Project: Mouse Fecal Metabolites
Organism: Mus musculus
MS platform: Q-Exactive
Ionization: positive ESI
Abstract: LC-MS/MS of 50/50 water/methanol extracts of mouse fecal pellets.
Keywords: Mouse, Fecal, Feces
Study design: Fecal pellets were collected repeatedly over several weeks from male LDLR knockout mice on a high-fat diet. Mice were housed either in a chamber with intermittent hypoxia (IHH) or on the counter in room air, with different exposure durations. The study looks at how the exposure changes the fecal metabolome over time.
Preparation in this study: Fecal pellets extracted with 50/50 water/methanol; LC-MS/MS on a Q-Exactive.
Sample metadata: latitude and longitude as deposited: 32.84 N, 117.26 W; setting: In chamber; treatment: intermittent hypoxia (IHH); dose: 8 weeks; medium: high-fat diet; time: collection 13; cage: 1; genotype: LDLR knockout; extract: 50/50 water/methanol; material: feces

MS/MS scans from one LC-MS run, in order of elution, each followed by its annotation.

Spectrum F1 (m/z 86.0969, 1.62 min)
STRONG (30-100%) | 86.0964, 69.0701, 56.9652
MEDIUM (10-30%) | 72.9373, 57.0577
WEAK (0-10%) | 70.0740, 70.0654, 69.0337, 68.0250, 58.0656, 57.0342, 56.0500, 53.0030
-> Composition C5H12N+; not identified further. Possibly formed in the source.
Peak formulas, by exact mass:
  56.0500 = C3H6N+ loss of C2H6
  58.0656 = C3H8N+ loss of C2H4
  69.0701 = C5H9+ loss of NH3
  70.0654 = C4H8N+ loss of CH4
  86.0964 = precursor

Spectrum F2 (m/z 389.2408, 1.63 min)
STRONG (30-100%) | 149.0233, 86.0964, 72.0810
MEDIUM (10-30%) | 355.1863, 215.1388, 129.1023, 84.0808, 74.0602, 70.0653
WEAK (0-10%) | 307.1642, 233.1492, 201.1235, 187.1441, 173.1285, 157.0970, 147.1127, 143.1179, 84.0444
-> Ion C17H33N4O6+, likely [M+H]+ of C17H32N4O6; structure open.
Peak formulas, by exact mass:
  70.0653 = C4H8N+
  72.0810 = C4H10N+
  74.0602 = C3H8NO+
  84.0444 = C4H6NO+
  84.0808 = C5H10N+
  86.0964 = C5H12N+
  129.1023 = C6H13N2O+
  143.1179 = C7H15N2O+
  147.1127 = C6H15N2O2+
  149.0233 = C8H5O3+
  157.0970 = C7H13N2O2+
  173.1285 = C8H17N2O2+
  187.1441 = C9H19N2O2+
  201.1235 = C9H17N2O3+
  215.1388 = C10H19N2O3+
  233.1492 = C10H21N2O4+
  307.1642 = C16H23N2O4+ loss of CH10N2O2

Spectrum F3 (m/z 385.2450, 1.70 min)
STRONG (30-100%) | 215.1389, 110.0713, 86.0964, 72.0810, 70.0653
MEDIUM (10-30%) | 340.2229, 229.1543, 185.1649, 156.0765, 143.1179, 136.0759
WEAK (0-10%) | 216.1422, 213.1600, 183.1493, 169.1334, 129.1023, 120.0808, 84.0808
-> Ion C18H33N4O5+, likely [M+H]+ of C18H32N4O5; structure open. Likely class: Polypeptides.
Peak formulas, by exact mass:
  70.0653 = C4H8N+
  72.0810 = C4H10N+
  84.0808 = C5H10N+
  86.0964 = C5H12N+
  110.0713 = C5H8N3+
  120.0808 = C8H10N+
  129.1023 = C6H13N2O+
  136.0759 = C8H10NO+
  143.1179 = C7H15N2O+
  156.0765 = C6H10N3O2+
  169.1334 = C9H17N2O+
  183.1493 = C10H19N2O+
  185.1649 = C10H21N2O+
  213.1600 = C11H21N2O2+
  215.1389 = C10H19N2O3+
  229.1543 = C11H21N2O3+
  340.2229 = C17H30N3O4+ loss of CH3NO

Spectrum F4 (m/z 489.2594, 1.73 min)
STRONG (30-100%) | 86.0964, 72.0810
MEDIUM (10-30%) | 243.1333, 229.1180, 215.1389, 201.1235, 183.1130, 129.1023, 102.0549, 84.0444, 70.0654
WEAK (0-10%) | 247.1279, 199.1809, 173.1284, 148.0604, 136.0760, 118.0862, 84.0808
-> Ion C21H37N4O9+, likely [M+H]+ of C21H36N4O9; structure open.
Peak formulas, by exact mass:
  70.0654 = C4H8N+
  72.0810 = C4H10N+
  84.0444 = C4H6NO+
  84.0808 = C5H10N+
  86.0964 = C5H12N+
  102.0549 = C4H8NO2+
  118.0862 = C5H12NO2+
  129.1023 = C6H13N2O+
  136.0760 = C8H10NO+
  148.0604 = C5H10NO4+
  173.1284 = C8H17N2O2+
  183.1130 = C9H15N2O2+
  199.1809 = C11H23N2O+
  201.1235 = C9H17N2O3+
  215.1389 = C10H19N2O3+
  229.1180 = C10H17N2O4+
  243.1333 = C11H19N2O4+
  247.1279 = C10H19N2O5+

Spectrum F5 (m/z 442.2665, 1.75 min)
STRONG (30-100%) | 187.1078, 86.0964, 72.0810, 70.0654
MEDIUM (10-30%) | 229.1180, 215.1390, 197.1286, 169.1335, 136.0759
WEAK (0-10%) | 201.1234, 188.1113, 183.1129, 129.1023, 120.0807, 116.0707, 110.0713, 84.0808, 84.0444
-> Composition C20H36N5O6+; not identified further. Another ion of the same compound would help confirm this.
Peak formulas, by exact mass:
  70.0654 = C4H8N+
  72.0810 = C4H10N+
  84.0444 = C4H6NO+
  84.0808 = C5H10N+
  86.0964 = C5H12N+
  110.0713 = C5H8N3+
  116.0707 = C5H10NO2+
  120.0807 = C8H10N+
  129.1023 = C6H13N2O+
  136.0759 = C8H10NO+
  169.1335 = C9H17N2O+
  183.1129 = C9H15N2O2+
  187.1078 = C8H15N2O3+
  197.1286 = C10H17N2O2+
  201.1234 = C9H17N2O3+
  215.1390 = C10H19N2O3+
  229.1180 = C10H17N2O4+

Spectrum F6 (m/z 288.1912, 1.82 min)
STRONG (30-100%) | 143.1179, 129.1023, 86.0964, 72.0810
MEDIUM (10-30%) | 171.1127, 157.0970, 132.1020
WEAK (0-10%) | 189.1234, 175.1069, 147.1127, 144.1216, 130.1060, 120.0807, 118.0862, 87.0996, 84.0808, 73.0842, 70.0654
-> Ion C13H26N3O4+, likely [M+H]+ of C13H25N3O4; structure open. Likely class: Carboxylic acids and derivatives.
Candidates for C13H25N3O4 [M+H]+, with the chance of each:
  Gly-Val-Leu, CC(C)CC(NC(=O)C(NC(=O)CN)C(C)C)C(=O)O 32%
  Gly-Val-Ile, CCC(C)C(NC(=O)C(NC(=O)CN)C(C)C)C(=O)O 7%
  not listed 61%
Peak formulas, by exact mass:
  72.0810 = C4H10N+
  84.0808 = C5H10N+
  86.0964 = C5H12N+
  118.0862 = C5H12NO2+
  129.1023 = C6H13N2O+
  132.1020 = C6H14NO2+
  143.1179 = C7H15N2O+
  157.0970 = C7H13N2O2+
  171.1127 = C8H15N2O2+

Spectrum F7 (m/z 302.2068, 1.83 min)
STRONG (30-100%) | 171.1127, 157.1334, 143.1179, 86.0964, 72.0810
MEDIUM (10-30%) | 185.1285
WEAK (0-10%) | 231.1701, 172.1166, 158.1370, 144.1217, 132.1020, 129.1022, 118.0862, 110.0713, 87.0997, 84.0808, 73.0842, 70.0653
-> Ion C14H28N3O4+, likely [M+H]+ of C14H27N3O4; structure open.
Candidates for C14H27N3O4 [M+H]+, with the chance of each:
  Ala-Val-Ile, CCC(C)C(NC(=O)C(NC(=O)C(C)N)C(C)C)C(=O)O 18%
  Ala-Val-Leu, CC(C)CC(NC(=O)C(NC(=O)C(C)N)C(C)C)C(=O)O 12%
  not listed 70%
Peak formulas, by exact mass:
  70.0653 = C4H8N+
  72.0810 = C4H10N+
  84.0808 = C5H10N+
  86.0964 = C5H12N+
  132.1020 = C6H14NO2+
  143.1179 = C7H15N2O+
  157.1334 = C8H17N2O+
  171.1127 = C8H15N2O2+
  185.1285 = C9H17N2O2+

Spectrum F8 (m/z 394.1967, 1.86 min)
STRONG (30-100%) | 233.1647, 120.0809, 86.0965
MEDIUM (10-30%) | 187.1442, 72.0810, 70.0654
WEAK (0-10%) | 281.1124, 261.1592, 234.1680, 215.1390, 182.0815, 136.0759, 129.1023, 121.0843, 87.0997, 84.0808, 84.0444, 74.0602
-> Ion C19H28N3O6+, likely [M+H]+ of C19H27N3O6; structure open. Likely class: Carboxylic acids and derivatives.
Candidates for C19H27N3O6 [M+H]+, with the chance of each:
  Ile-Phe-Asp, CCC(C)C(N)C(=O)NC(Cc1ccccc1)C(=O)NC(CC(=O)O)C(=O)O 51%
  Leu-Phe-Asp, CC(C)CC(N)C(=O)NC(Cc1ccccc1)C(=O)NC(CC(=O)O)C(=O)O 9%
  not listed 40%
Peak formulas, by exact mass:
  70.0654 = C4H8N+
  72.0810 = C4H10N+
  74.0602 = C3H8NO+
  84.0444 = C4H6NO+
  84.0808 = C5H10N+
  86.0965 = C5H12N+
  120.0809 = C8H10N+
  129.1023 = C6H13N2O+
  136.0759 = C8H10NO+
  187.1442 = C9H19N2O2+
  215.1390 = C10H19N2O3+
  233.1647 = C14H21N2O+
  261.1592 = C15H21N2O2+
  281.1124 = C13H17N2O5+

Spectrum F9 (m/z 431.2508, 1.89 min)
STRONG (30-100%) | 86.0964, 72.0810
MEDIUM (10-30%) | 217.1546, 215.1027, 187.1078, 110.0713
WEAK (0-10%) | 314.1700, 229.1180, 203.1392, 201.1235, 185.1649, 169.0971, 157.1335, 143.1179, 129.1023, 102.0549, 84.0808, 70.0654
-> Ion C19H35N4O7+, likely [M+H]+ of C19H34N4O7; structure open.
Peak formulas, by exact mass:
  70.0654 = C4H8N+
  72.0810 = C4H10N+
  84.0808 = C5H10N+
  86.0964 = C5H12N+
  102.0549 = C4H8NO2+
  110.0713 = C5H8N3+
  129.1023 = C6H13N2O+
  143.1179 = C7H15N2O+
  157.1335 = C8H17N2O+
  169.0971 = C8H13N2O2+
  185.1649 = C10H21N2O+
  187.1078 = C8H15N2O3+
  201.1235 = C9H17N2O3+
  203.1392 = C9H19N2O3+
  215.1027 = C9H15N2O4+
  217.1546 = C10H21N2O3+
  229.1180 = C10H17N2O4+
  314.1700 = C14H24N3O5+

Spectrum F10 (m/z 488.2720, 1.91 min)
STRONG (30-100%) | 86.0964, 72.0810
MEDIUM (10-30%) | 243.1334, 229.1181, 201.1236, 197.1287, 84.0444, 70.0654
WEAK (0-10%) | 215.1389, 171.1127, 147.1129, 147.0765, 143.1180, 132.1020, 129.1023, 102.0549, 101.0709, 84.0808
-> Ion C21H38N5O8+, likely [M+H]+ of C21H37N5O8; structure open.
Peak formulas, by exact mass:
  70.0654 = C4H8N+
  72.0810 = C4H10N+
  84.0444 = C4H6NO+
  84.0808 = C5H10N+
  86.0964 = C5H12N+
  101.0709 = C4H9N2O+
  102.0549 = C4H8NO2+
  129.1023 = C6H13N2O+
  132.1020 = C6H14NO2+
  143.1180 = C7H15N2O+
  147.0765 = C5H11N2O3+
  147.1129 = C6H15N2O2+
  171.1127 = C8H15N2O2+
  197.1287 = C10H17N2O2+
  201.1236 = C9H17N2O3+
  215.1389 = C10H19N2O3+
  229.1181 = C10H17N2O4+
  243.1334 = C11H19N2O4+

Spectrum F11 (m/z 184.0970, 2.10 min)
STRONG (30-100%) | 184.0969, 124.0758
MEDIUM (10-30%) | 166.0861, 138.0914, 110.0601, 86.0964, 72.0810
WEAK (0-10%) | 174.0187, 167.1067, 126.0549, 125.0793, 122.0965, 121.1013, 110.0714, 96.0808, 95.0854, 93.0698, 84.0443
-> Ion C9H14NO3+, likely [M+H]+ of C9H13NO3; structure open.
Candidates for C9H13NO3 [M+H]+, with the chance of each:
  CC1(C)OC(=O)C2C(=O)NCCC21 7%
  O=C(O)CC12CCCN1C(=O)CC2 (in silico) 4%
  not listed 89%
Peak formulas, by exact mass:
  72.0810 = C4H10N+
  84.0443 = C4H6NO+
  86.0964 = C5H12N+ loss of C4H2O3
  93.0698 = C7H9+ loss of C2H5NO3
  95.0854 = C7H11+ loss of C2H3NO3
  96.0808 = C6H10N+ loss of C3H4O3
  110.0601 = C6H8NO+ loss of C3H6O2
  122.0965 = C8H12N+ loss of CH2O3
  124.0758 = C7H10NO+ loss of C2H4O2
  126.0549 = C6H8NO2+ loss of C3H6O
  138.0914 = C8H12NO+ loss of CH2O2
  166.0861 = C9H12NO2+ loss of H2O
  184.0969 = precursor

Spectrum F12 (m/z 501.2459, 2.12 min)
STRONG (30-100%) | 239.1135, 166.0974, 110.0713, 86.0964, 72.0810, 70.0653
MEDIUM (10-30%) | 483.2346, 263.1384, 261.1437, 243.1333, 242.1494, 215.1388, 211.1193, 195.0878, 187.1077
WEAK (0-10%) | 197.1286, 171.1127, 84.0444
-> Ion C24H33N6O6+, likely [M+H]+ of C24H32N6O6; structure open. Likely class: Polypeptides.
Candidates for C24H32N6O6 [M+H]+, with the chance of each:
  CC(O)C(NC(=O)C(N)Cc1cnc[nH]1)C(=O)N1CCCC1C(=O)NC(Cc1ccccc1)C(=O)O (in silico) 21%
  not listed 79%
Peak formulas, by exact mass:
  70.0653 = C4H8N+
  72.0810 = C4H10N+
  84.0444 = C4H6NO+
  86.0964 = C5H12N+
  110.0713 = C5H8N3+
  166.0974 = C8H12N3O+
  171.1127 = C8H15N2O2+
  187.1077 = C8H15N2O3+
  195.0878 = C8H11N4O2+
  197.1286 = C10H17N2O2+
  211.1193 = C9H15N4O2+
  215.1388 = C10H19N2O3+
  239.1135 = C10H15N4O3+
  242.1494 = C11H20N3O3+
  243.1333 = C11H19N2O4+
  261.1437 = C11H21N2O5+
  263.1384 = C14H19N2O3+
  483.2346 = C24H31N6O5+ loss of H2O

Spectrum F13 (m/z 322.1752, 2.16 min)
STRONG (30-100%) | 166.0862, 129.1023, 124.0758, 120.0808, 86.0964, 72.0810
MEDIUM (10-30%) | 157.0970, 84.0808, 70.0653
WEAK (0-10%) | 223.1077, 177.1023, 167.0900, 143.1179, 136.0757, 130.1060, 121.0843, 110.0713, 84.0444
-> Ion C16H24N3O4+, likely [M+H]+ of C16H23N3O4; structure open.
Peak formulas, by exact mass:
  70.0653 = C4H8N+
  72.0810 = C4H10N+
  84.0444 = C4H6NO+
  84.0808 = C5H10N+
  86.0964 = C5H12N+
  110.0713 = C5H8N3+
  120.0808 = C8H10N+
  124.0758 = C7H10NO+
  129.1023 = C6H13N2O+
  136.0757 = C8H10NO+
  143.1179 = C7H15N2O+
  157.0970 = C7H13N2O2+
  166.0862 = C9H12NO2+
  177.1023 = C10H13N2O+
  223.1077 = C11H15N2O3+ loss of C5H9NO

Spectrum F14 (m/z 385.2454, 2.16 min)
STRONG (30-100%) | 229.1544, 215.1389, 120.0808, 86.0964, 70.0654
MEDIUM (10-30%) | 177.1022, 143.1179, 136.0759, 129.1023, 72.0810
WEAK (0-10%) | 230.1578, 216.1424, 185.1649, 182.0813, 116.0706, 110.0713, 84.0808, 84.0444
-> Ion C18H33N4O5+, likely [M+H]+ of C18H32N4O5; structure open. Likely class: Polypeptides.
Peak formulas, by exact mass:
  70.0654 = C4H8N+
  72.0810 = C4H10N+
  84.0444 = C4H6NO+
  84.0808 = C5H10N+
  86.0964 = C5H12N+
  110.0713 = C5H8N3+
  116.0706 = C5H10NO2+
  120.0808 = C8H10N+
  129.1023 = C6H13N2O+
  136.0759 = C8H10NO+
  143.1179 = C7H15N2O+
  177.1022 = C10H13N2O+
  182.0813 = C9H12NO3+
  185.1649 = C10H21N2O+
  215.1389 = C10H19N2O3+
  229.1544 = C11H21N2O3+

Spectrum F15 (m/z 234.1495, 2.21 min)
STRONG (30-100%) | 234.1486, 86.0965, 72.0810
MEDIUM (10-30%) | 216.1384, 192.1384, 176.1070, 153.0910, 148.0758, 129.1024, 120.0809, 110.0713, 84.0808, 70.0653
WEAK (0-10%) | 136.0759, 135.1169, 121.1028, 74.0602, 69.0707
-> Composition C14H20NO2+; not identified further.
Peak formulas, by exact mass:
  69.0707 = C5H9+
  70.0653 = C4H8N+
  72.0810 = C4H10N+
  74.0602 = C3H8NO+
  84.0808 = C5H10N+
  86.0965 = C5H12N+
  120.0809 = C8H10N+
  135.1169 = C10H15+ loss of C4H5NO2
  136.0759 = C8H10NO+ loss of C6H10O
  148.0758 = C9H10NO+ loss of C5H10O
  153.0910 = C9H13O2+ loss of C5H7N
  176.1070 = C11H14NO+ loss of C3H6O
  192.1384 = C12H18NO+ loss of C2H2O
  216.1384 = C14H18NO+ loss of H2O
  234.1486 = precursor

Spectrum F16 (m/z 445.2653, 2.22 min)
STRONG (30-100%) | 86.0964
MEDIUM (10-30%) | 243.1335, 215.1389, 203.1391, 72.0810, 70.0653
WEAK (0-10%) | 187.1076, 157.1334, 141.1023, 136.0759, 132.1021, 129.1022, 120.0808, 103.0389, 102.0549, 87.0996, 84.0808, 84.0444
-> Ion C20H37N4O7+, likely [M+H]+ of C20H36N4O7; structure open.
Candidates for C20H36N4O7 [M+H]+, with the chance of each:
  CCC(C)C(NC(=O)C(C)NC(=O)C(CCC(=O)O)NC(=O)C(N)CC(C)C)C(=O)O (in silico) 10%
  not listed 90%
Peak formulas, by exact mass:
  70.0653 = C4H8N+
  72.0810 = C4H10N+
  84.0444 = C4H6NO+
  84.0808 = C5H10N+
  86.0964 = C5H12N+
  102.0549 = C4H8NO2+
  103.0389 = C4H7O3+
  120.0808 = C8H10N+
  129.1022 = C6H13N2O+
  132.1021 = C6H14NO2+
  136.0759 = C8H10NO+
  157.1334 = C8H17N2O+
  187.1076 = C8H15N2O3+
  203.1391 = C9H19N2O3+
  215.1389 = C10H19N2O3+
  243.1335 = C11H19N2O4+

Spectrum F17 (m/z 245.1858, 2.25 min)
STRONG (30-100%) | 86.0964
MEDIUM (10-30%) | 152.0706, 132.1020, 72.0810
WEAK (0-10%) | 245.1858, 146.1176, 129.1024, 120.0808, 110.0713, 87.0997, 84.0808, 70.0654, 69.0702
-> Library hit: H-Leu-Ile-OH; C12H24N2O3; [M+H]+; CCC(C)C(NC(=O)C(N)CC(C)C)C(=O)O. A positional isomer or stereoisomer could give the same spectrum. Compound class: Organic acids and derivatives > Carboxylic acids and derivatives.
Peak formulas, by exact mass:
  69.0702 = C5H9+
  70.0654 = C4H8N+
  72.0810 = C4H10N+
  84.0808 = C5H10N+
  86.0964 = C5H12N+
  120.0808 = C8H10N+
  129.1024 = C6H13N2O+
  132.1020 = C6H14NO2+
  146.1176 = C7H16NO2+ loss of C5H9NO
  245.1858 = precursor

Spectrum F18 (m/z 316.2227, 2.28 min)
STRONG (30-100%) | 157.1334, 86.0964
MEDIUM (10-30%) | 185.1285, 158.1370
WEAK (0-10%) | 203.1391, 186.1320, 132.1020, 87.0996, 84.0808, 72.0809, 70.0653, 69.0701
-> Ion C15H30N3O4+, likely [M+H]+ of C15H29N3O4; structure open.
Candidates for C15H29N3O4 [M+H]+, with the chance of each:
  Ala-Ile-Ile, CCC(C)C(NC(=O)C(NC(=O)C(C)N)C(C)CC)C(=O)O 8%
  Ala-Ile-Leu, CCC(C)C(NC(=O)C(C)N)C(=O)NC(CC(C)C)C(=O)O 6%
  Ala-Leu-Ile, CCC(C)C(NC(=O)C(CC(C)C)NC(=O)C(C)N)C(=O)O 5%
  Ala-Leu-Leu, CC(C)CC(NC(=O)C(CC(C)C)NC(=O)C(C)N)C(=O)O 3%
  not listed 78%
Peak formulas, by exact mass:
  70.0653 = C4H8N+
  86.0964 = C5H12N+
  132.1020 = C6H14NO2+
  157.1334 = C8H17N2O+
  185.1285 = C9H17N2O2+

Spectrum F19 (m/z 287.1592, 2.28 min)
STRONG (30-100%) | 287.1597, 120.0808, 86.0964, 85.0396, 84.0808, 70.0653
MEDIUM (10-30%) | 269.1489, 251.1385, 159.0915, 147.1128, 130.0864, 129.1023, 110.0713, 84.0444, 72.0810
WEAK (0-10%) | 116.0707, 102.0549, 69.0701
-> Composition C13H23N2O5+; not identified further. Likely class: Carboxylic acids and derivatives.
Peak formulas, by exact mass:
  69.0701 = C5H9+
  70.0653 = C4H8N+
  72.0810 = C4H10N+
  84.0444 = C4H6NO+
  84.0808 = C5H10N+
  85.0396 = C3H5N2O+
  86.0964 = C5H12N+
  102.0549 = C4H8NO2+
  116.0707 = C5H10NO2+
  120.0808 = C8H10N+
  129.1023 = C6H13N2O+
  130.0864 = C6H12NO2+
  147.1128 = C6H15N2O2+
  159.0915 = C10H11N2+
  251.1385 = C13H19N2O3+ loss of 2 H2O
  269.1489 = C13H21N2O4+ loss of H2O
  287.1597 = precursor

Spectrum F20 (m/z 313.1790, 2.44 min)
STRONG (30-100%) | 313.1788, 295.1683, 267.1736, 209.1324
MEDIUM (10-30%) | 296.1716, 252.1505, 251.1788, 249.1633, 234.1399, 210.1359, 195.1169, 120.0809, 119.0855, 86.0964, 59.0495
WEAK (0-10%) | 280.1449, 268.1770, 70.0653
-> The ion is best explained as C20H25O3+.
Peak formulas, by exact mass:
  59.0495 = C3H7O+
  119.0855 = C9H11+
  195.1169 = C15H15+
  209.1324 = C16H17+
  234.1399 = C18H18+•
  249.1633 = C19H21+ loss of CH2O2 + H2O
  251.1788 = C19H23+ loss of CH2O3
  252.1505 = C18H20O+•
  267.1736 = C19H23O+ loss of CH2O2
  280.1449 = C19H20O2+•
  295.1683 = C20H23O2+ loss of H2O
  313.1788 = precursor

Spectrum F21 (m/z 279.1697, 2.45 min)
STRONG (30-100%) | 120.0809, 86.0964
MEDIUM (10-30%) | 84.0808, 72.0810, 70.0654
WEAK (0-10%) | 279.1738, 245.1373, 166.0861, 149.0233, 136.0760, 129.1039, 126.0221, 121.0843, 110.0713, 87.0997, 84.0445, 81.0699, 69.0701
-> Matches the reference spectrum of H-Leu-Phe-OH. Formula C15H22N2O3, ion [M+H]+, structure CC(C)CC(N)C(=O)NC(Cc1ccccc1)C(=O)O. A positional isomer or stereoisomer could give the same spectrum. Compound class: Carboxylic acids and derivatives.
Peak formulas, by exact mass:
  69.0701 = C5H9+
  70.0654 = C4H8N+
  72.0810 = C4H10N+
  81.0699 = C6H9+
  84.0445 = C4H6NO+
  84.0808 = C5H10N+
  86.0964 = C5H12N+
  120.0809 = C8H10N+
  136.0760 = C8H10NO+
  149.0233 = C8H5O3+
  166.0861 = C9H12NO2+
  279.1738 = precursor

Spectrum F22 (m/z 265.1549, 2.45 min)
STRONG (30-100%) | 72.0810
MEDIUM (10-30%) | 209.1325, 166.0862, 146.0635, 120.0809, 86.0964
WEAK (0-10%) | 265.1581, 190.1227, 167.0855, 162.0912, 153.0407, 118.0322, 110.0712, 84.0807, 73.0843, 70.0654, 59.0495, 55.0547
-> Ion C14H21N2O3+, likely [M+H]+ of C14H20N2O3; structure open. Likely class: Carboxylic acids and derivatives.
Candidates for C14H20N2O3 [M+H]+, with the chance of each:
  Valylphenylalanine, CC(C)C(N)C(=O)NC(Cc1ccccc1)C(=O)O 21%
  not listed 79%
Peak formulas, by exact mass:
  55.0547 = C4H7+
  59.0495 = C3H7O+
  70.0654 = C4H8N+
  72.0810 = C4H10N+
  84.0807 = C5H10N+
  86.0964 = C5H12N+
  120.0809 = C8H10N+
  166.0862 = C9H12NO2+ loss of C5H9NO
  167.0855 = C13H11+ loss of CH10N2O3
  190.1227 = C12H16NO+ loss of C2H5NO2

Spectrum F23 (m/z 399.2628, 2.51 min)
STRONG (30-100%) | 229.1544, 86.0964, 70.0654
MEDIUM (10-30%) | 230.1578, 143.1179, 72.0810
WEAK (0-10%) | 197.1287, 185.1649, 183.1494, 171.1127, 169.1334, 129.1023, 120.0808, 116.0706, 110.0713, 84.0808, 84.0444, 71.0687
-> Ion C19H35N4O5+, likely [M+H]+ of C19H34N4O5; structure open. Likely class: Polypeptides.
Candidates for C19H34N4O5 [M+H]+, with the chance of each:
  CCC(C)C(NC(=O)CN)C(=O)NC(C(=O)N1CCCC1C(=O)O)C(C)CC (in silico) 7%
  CCC(C)C(NC(=O)CN)C(=O)NC(CC(C)C)C(=O)N1CCCC1C(=O)O (in silico) 6%
  not listed 87%
Peak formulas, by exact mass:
  70.0654 = C4H8N+
  72.0810 = C4H10N+
  84.0444 = C4H6NO+
  84.0808 = C5H10N+
  86.0964 = C5H12N+
  110.0713 = C5H8N3+
  116.0706 = C5H10NO2+
  120.0808 = C8H10N+
  129.1023 = C6H13N2O+
  143.1179 = C7H15N2O+
  169.1334 = C9H17N2O+
  171.1127 = C8H15N2O2+
  183.1494 = C10H19N2O+
  185.1649 = C10H21N2O+
  197.1287 = C10H17N2O2+
  229.1544 = C11H21N2O3+

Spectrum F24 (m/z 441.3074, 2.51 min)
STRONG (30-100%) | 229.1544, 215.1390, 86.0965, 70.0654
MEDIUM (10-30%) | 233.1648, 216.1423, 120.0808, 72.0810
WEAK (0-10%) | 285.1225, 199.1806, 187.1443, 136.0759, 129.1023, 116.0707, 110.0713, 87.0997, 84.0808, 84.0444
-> Ion C22H41N4O5+, likely [M+H]+ of C22H40N4O5; structure open.
Peak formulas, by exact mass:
  70.0654 = C4H8N+
  72.0810 = C4H10N+
  84.0444 = C4H6NO+
  84.0808 = C5H10N+
  86.0965 = C5H12N+
  110.0713 = C5H8N3+
  116.0707 = C5H10NO2+
  120.0808 = C8H10N+
  129.1023 = C6H13N2O+
  136.0759 = C8H10NO+
  187.1443 = C9H19N2O2+
  199.1806 = C11H23N2O+
  215.1390 = C10H19N2O3+
  229.1544 = C11H21N2O3+
  233.1648 = C14H21N2O+

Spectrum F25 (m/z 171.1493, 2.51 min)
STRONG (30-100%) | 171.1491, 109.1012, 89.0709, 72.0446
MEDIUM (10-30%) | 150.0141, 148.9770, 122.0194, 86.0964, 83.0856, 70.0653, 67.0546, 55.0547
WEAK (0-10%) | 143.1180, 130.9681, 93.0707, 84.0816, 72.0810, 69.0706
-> Ion C9H19N2O+, likely [M+H]+ of C9H18N2O; structure open.
Candidates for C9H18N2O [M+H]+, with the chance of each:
  3-Cyclohexyl-1,1-dimethylurea, CN(C)C(=O)NC1CCCCC1 26%
  not listed 74%
Peak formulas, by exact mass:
  55.0547 = C4H7+
  67.0546 = C5H7+
  69.0706 = C5H9+
  70.0653 = C4H8N+
  72.0446 = C3H6NO+ loss of C6H13N
  72.0810 = C4H10N+ loss of C5H9NO
  83.0856 = C6H11+ loss of C3H8N2O
  84.0816 = C5H10N+ loss of C4H9NO
  86.0964 = C5H12N+ loss of C4H7NO
  89.0709 = C3H9N2O+ loss of C6H10
  93.0707 = C7H9+ loss of C2H10N2O
  109.1012 = C8H13+ loss of CH6N2O
  143.1180 = C7H15N2O+ loss of C2H4
  171.1491 = precursor

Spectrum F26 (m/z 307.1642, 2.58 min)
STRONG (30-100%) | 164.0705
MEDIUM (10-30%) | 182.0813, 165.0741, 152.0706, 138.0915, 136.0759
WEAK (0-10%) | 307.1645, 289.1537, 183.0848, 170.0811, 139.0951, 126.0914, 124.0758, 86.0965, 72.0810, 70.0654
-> Composition C16H23N2O4+; not identified further.
Peak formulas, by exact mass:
  86.0965 = C5H12N+
  126.0914 = C7H12NO+
  136.0759 = C8H10NO+
  138.0915 = C8H12NO+
  152.0706 = C8H10NO2+
  164.0705 = C9H10NO2+
  170.0811 = C8H12NO3+
  182.0813 = C9H12NO3+
  307.1645 = precursor

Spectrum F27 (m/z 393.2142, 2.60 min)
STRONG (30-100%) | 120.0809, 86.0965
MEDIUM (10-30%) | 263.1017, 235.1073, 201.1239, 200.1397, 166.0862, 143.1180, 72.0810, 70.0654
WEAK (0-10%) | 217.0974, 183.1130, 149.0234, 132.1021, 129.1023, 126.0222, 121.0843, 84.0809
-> Ion C19H29N4O5+, likely [M+H]+ of C19H28N4O5; structure open. Likely class: Polypeptides.
Peak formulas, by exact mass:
  70.0654 = C4H8N+
  72.0810 = C4H10N+
  84.0809 = C5H10N+
  86.0965 = C5H12N+
  120.0809 = C8H10N+
  129.1023 = C6H13N2O+
  132.1021 = C6H14NO2+
  143.1180 = C7H15N2O+
  149.0234 = C8H5O3+
  166.0862 = C9H12NO2+
  183.1130 = C9H15N2O2+
  200.1397 = C9H18N3O2+
  201.1239 = C9H17N2O3+
  217.0974 = C12H13N2O2+
  235.1073 = C12H15N2O3+
  263.1017 = C13H15N2O4+

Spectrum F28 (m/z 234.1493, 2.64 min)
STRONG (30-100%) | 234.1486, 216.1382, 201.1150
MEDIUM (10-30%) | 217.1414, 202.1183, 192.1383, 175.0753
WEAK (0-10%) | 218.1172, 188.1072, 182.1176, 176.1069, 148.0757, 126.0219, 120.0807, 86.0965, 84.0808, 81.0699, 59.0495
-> Composition C14H20NO2+; not identified further.
Peak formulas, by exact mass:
  81.0699 = C6H9+
  84.0808 = C5H10N+
  86.0965 = C5H12N+
  120.0807 = C8H10N+
  148.0757 = C9H10NO+ loss of C5H10O
  175.0753 = C11H11O2+ loss of C3H9N
  176.1069 = C11H14NO+ loss of C3H6O
  188.1072 = C12H14NO+ loss of C2H6O
  192.1383 = C12H18NO+ loss of C2H2O
  201.1150 = C13H15NO+•
  216.1382 = C14H18NO+ loss of H2O
  218.1172 = C13H16NO2+ loss of CH4
  234.1486 = precursor

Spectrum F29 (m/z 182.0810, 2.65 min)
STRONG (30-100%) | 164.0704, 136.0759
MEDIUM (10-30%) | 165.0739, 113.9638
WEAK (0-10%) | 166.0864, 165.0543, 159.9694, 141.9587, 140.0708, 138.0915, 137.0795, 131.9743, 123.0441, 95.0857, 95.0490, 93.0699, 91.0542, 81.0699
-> Composition C9H12NO3+; not identified further.
Peak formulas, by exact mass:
  136.0759 = C8H10NO+ loss of CH2O2
  164.0704 = C9H10NO2+ loss of H2O
